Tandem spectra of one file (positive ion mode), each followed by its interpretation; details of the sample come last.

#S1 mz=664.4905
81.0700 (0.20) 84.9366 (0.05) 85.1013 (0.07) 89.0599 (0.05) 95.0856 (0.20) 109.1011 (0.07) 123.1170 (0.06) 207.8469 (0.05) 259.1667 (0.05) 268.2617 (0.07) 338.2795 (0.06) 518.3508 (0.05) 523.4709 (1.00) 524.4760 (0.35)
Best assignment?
Lipid: PE 30:0 (C35H70NO8P, [M+H]+). Observed at 747 s.
Annotated peaks: m/z 523.4709 C33H63O4+; m/z 123.1170 C9H15+; m/z 109.1011 C8H13+; m/z 95.0856 C7H11+; m/z 85.1013 C6H13+; m/z 81.0700 C6H9+

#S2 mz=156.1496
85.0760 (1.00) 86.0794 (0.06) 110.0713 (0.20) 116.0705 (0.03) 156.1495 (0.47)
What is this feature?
Ion formula C8H18N3+; adduct and structure open. Observed at 416 s.
Annotated peaks: m/z 156.1495 precursor; m/z 85.0760 C4H9N2+

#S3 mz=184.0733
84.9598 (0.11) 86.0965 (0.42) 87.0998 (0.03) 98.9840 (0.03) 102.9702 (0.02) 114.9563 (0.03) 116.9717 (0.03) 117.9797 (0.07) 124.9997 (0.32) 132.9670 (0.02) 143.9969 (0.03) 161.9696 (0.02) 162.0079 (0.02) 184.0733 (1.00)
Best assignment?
Ion formula C5H15NO4P+; adduct and structure open. Observed at 426 s.
Annotated peaks: m/z 184.0733 precursor; m/z 124.9997 C2H6O4P+; m/z 98.9840 H4O4P+; m/z 86.0965 C5H12N+

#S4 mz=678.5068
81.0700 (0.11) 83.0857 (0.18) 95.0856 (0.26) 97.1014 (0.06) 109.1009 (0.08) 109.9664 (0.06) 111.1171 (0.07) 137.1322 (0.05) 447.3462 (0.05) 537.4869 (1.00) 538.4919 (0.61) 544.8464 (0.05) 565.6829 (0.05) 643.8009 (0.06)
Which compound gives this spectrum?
Fragments are those of a phosphatidylethanolamine. Mass fits PE 31:0, C36H72NO8P, as [M+H]+. Observed at 750 s.
Annotated peaks: m/z 537.4869 C34H65O4+; m/z 137.1322 C10H17+; m/z 111.1171 C8H15+; m/z 109.1009 C8H13+; m/z 97.1014 C7H13+; m/z 95.0856 C7H11+; m/z 83.0857 C6H11+; m/z 81.0700 C6H9+

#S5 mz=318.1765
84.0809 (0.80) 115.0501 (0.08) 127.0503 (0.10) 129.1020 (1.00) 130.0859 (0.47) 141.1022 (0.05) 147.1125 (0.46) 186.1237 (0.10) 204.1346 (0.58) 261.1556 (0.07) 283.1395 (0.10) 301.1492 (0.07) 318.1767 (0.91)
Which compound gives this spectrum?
Ion C12H24N5O5+, likely [M+H]+ of C12H23N5O5; structure open. Likely class: Polypeptides. Observed at 407 s.
Annotated peaks: m/z 318.1767 precursor; m/z 283.1395 C12H19N4O4+; m/z 261.1556 C10H21N4O4+; m/z 204.1346 C8H18N3O3+; m/z 186.1237 C8H16N3O2+; m/z 147.1125 C6H15N2O2+; m/z 141.1022 C7H13N2O+; m/z 130.0859 C6H12NO2+; m/z 129.1020 C6H13N2O+; m/z 127.0503 C5H7N2O2+; m/z 115.0501 C4H7N2O2+; m/z 84.0809 C5H10N+
Ranked candidates for C12H23N5O5 [M+H]+: NCCCCC(NC(=O)CNC(=O)CNC(=O)CN)C(=O)O (in silico): 18%; something else: 82%

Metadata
Organism: Homo sapiens
Instrument: Q Exactive
Treatment: tobramycin
Extract: methanol, then water/methanol 4:1
Method: HILIC positive DDA Q Exactive
Material: sputum
Clinical group: cystic fibrosis
Data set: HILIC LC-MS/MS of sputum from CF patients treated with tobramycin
